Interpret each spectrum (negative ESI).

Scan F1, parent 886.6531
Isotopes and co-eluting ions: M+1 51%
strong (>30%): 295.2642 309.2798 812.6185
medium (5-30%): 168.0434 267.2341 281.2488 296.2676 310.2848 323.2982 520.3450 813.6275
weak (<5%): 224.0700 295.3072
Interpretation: phosphatidylcholine; PC 19:1_20:1; C47H90NO8P; [M+CH3COO]-. Eluted at 979 s. Energy setting: 30.
Peak assignments: m/z 168.0434 C4H11NO4P-; m/z 281.2488 C18H33O2-; m/z 295.2642 C19H35O2-; m/z 309.2798 C20H37O2-; m/z 812.6185 C46H87NO8P- loss of C3H6O2

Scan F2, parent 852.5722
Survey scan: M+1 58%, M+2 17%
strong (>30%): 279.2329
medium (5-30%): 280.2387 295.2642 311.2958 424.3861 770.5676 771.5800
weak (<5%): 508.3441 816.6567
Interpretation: Not annotated. Eluted at 976 s. Energy setting: 30.

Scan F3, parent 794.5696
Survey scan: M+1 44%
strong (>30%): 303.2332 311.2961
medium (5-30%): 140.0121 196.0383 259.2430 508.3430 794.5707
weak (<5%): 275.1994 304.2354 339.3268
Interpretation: phosphatidylethanolamine; PE 20:0_20:4; C45H82NO8P; [M-H]-. Eluted at 962 s. Energy setting: 30.
Peak assignments: m/z 140.0121 C2H7NO4P-; m/z 196.0383 C5H11NO5P-; m/z 259.2430 C19H31-; m/z 303.2332 C20H31O2-; m/z 311.2961 C20H39O2-; m/z 794.5707 precursor

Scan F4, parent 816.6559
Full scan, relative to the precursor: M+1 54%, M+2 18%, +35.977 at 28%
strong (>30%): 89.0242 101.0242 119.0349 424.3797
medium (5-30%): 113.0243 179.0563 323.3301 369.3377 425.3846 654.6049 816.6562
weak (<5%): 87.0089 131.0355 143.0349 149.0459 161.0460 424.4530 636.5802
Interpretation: [M-H]- of HexCer 40:0;O4, C46H91NO10. Confidence 0.97. Eluted at 978 s. Energy setting: 30.
Peak assignments: m/z 89.0242 C3H5O3-; m/z 101.0242 C4H5O3-; m/z 113.0243 C5H5O3-; m/z 119.0349 C4H7O4-; m/z 143.0349 C6H7O4-; m/z 161.0460 C6H9O5-; m/z 179.0563 C6H11O6-; m/z 369.3377 C23H45O3-; m/z 424.3797 C26H50NO3-; m/z 654.6049 C40H80NO5-; m/z 816.6562 precursor

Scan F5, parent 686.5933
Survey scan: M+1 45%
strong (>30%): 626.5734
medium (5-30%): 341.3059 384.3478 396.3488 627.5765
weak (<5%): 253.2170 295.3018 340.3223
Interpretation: The ion is C40H80NO7-. Class: Sphingolipids. Confidence 1.00. Eluted at 955 s. Energy setting: 30.
Peak assignments: m/z 341.3059 C21H41O3-; m/z 384.3478 C23H46NO3-; m/z 396.3488 C24H46NO3-; m/z 626.5734 C38H76NO5- loss of C2H4O2

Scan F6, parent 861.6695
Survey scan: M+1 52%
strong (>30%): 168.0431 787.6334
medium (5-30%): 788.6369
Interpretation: [M+CH3COO]- of SM 40:1;O3, C45H91N2O7P. Confidence 0.96. Eluted at 964 s. Energy setting: 30.
Peak assignments: m/z 168.0431 C4H11NO4P-; m/z 787.6334 C44H88N2O7P- loss of C3H6O2

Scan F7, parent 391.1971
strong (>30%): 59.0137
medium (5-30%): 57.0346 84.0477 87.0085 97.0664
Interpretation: The ion is C18H31O9-. Confidence 0.93. Eluted at 965 s. Energy setting: 30.
Peak assignments: m/z 57.0346 C3H5O-; m/z 59.0137 C2H3O2-; m/z 87.0085 C3H3O3-; m/z 97.0664 C6H9O-

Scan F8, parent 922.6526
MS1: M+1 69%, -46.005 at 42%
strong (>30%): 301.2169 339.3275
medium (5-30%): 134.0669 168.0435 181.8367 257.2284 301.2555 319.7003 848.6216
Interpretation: PC 20:5_22:0, C50H90NO8P, [M+CH3COO]-; phosphatidylcholine by its class-specific fragments. Eluted at 970 s. Energy setting: 30.
Peak assignments: m/z 168.0435 C4H11NO4P-; m/z 257.2284 C19H29-; m/z 301.2169 C20H29O2-; m/z 339.3275 C22H43O2-

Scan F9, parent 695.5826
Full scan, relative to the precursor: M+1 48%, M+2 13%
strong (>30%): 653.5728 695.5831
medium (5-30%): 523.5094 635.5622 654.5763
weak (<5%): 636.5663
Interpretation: The ion is C42H79O7-. Confidence 0.99. Eluted at 958 s. Energy setting: 30.
Peak assignments: m/z 523.5094 C34H67O3-; m/z 635.5622 C40H75O5- loss of C2H4O2; m/z 653.5728 C40H77O6- loss of C2H2O; m/z 695.5831 precursor

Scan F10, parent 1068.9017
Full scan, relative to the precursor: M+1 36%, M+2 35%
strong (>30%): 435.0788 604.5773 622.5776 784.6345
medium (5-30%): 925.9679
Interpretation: Unknown. Eluted at 969 s. Energy setting: 30.

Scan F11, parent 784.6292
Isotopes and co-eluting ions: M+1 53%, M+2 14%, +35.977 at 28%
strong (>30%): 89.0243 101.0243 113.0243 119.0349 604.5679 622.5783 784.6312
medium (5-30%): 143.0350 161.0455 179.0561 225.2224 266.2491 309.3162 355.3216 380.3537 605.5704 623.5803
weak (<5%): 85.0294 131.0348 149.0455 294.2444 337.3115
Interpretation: [M-H]- of HexCer 39:1;O3, C45H87NO9. Confidence 0.92. Eluted at 965 s. Energy setting: 30.
Peak assignments: m/z 89.0243 C3H5O3-; m/z 101.0243 C4H5O3-; m/z 113.0243 C5H5O3-; m/z 119.0349 C4H7O4-; m/z 131.0348 C5H7O4-; m/z 143.0350 C6H7O4-; m/z 149.0455 C5H9O5-; m/z 161.0455 C6H9O5-; m/z 179.0561 C6H11O6-; m/z 225.2224 C15H29O-; m/z 266.2491 C17H32NO-; m/z 294.2444 C18H32NO2-; m/z 309.3162 C21H41O-; m/z 355.3216 C22H43O3-; m/z 380.3537 C24H46NO2-; m/z 604.5679 C39H74NO3-; m/z 622.5783 C39H76NO4-; m/z 784.6312 precursor

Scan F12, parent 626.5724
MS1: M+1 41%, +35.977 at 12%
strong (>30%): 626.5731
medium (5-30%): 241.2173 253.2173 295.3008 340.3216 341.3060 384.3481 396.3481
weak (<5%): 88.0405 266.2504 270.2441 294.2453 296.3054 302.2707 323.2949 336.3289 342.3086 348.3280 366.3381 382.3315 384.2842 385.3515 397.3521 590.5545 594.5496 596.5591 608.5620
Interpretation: The ion is C38H76NO5-. Class: Sphingolipids. Confidence 1.00. Eluted at 956 s. Energy setting: 30.
Peak assignments: m/z 88.0405 C3H6NO2-; m/z 241.2173 C15H29O2-; m/z 253.2173 C16H29O2-; m/z 270.2441 C16H32NO2-; m/z 295.3008 C20H39O-; m/z 302.2707 C17H36NO3-; m/z 323.2949 C21H39O2-; m/z 340.3216 C21H42NO2-; m/z 341.3060 C21H41O3-; m/z 366.3381 C23H44NO2-; m/z 384.3481 C23H46NO3-; m/z 396.3481 C24H46NO3-; m/z 608.5620 C38H74NO4- loss of H2O; m/z 626.5731 precursor

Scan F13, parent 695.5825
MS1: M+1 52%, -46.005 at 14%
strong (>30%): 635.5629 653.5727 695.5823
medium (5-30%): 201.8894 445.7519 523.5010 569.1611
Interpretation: The ion is C42H79O7-. Confidence 0.99. Eluted at 984 s. Energy setting: 30.
Peak assignments: m/z 635.5629 C40H75O5- loss of C2H4O2; m/z 653.5727 C40H77O6- loss of C2H2O; m/z 695.5823 precursor

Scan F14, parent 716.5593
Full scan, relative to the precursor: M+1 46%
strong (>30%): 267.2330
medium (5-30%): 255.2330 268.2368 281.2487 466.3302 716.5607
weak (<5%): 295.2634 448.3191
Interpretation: The ion is C40H79NO7P-. Confidence 0.98. Eluted at 980 s. Energy setting: 30.
Peak assignments: m/z 255.2330 C16H31O2-; m/z 267.2330 C17H31O2-; m/z 281.2487 C18H33O2-; m/z 448.3191 C23H47NO5P-; m/z 466.3302 C23H49NO6P-; m/z 716.5607 precursor

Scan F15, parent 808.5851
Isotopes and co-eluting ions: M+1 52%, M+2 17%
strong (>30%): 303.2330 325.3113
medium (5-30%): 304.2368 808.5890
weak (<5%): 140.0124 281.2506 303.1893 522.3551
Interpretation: Head-group and chain ions give phosphatidylethanolamine: PE 20:4_21:0, C46H84NO8P, [M-H]-. Eluted at 982 s. Energy setting: 30.
Peak assignments: m/z 140.0124 C2H7NO4P-; m/z 303.2330 C20H31O2-; m/z 325.3113 C21H41O2-; m/z 808.5890 precursor

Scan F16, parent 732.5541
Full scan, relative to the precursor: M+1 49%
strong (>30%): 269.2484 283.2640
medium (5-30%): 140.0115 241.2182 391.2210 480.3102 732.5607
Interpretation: Level 3: PE 17:0_18:0 | C40H80NO8P | [M-H]-. Eluted at 982 s. Energy setting: 30.
Peak assignments: m/z 140.0115 C2H7NO4P-; m/z 241.2182 C15H29O2-; m/z 269.2484 C17H33O2-; m/z 283.2640 C18H35O2-; m/z 480.3102 C23H47NO7P-; m/z 732.5607 precursor

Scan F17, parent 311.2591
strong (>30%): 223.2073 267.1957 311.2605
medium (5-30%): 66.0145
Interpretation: The ion is C19H35O3-. Confidence 0.98. Eluted at 984 s. Energy setting: 30.
Peak assignments: m/z 223.2073 C15H27O- loss of C4H8O2; m/z 267.1957 C16H27O3- loss of C3H8; m/z 311.2605 precursor

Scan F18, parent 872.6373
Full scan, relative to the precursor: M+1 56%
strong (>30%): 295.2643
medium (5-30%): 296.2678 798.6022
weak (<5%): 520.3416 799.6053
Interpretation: Fragments are those of a phosphatidylcholine. Mass fits PC 19:1_19:1, C46H88NO8P, as [M+CH3COO]-. Eluted at 954 s. Energy setting: 30.
Peak assignments: m/z 295.2643 C19H35O2-; m/z 520.3416 C26H51NO7P-; m/z 798.6022 C45H85NO8P- loss of C3H6O2

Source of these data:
Organism: Caenorhabditis elegans
MS platform: Thermo Orbitrap ID-X Tribrid
Sample metadata: method: negative mode lipidomics, C18; material: whole worms (day 1 adults); time: day 1 adult; medium: NGM plates with OP50, 51 mM NaCl; genotype: osm-8(dr170) ptr-23(dr180) double mutant; sample source: C.Elegans tissue
Project: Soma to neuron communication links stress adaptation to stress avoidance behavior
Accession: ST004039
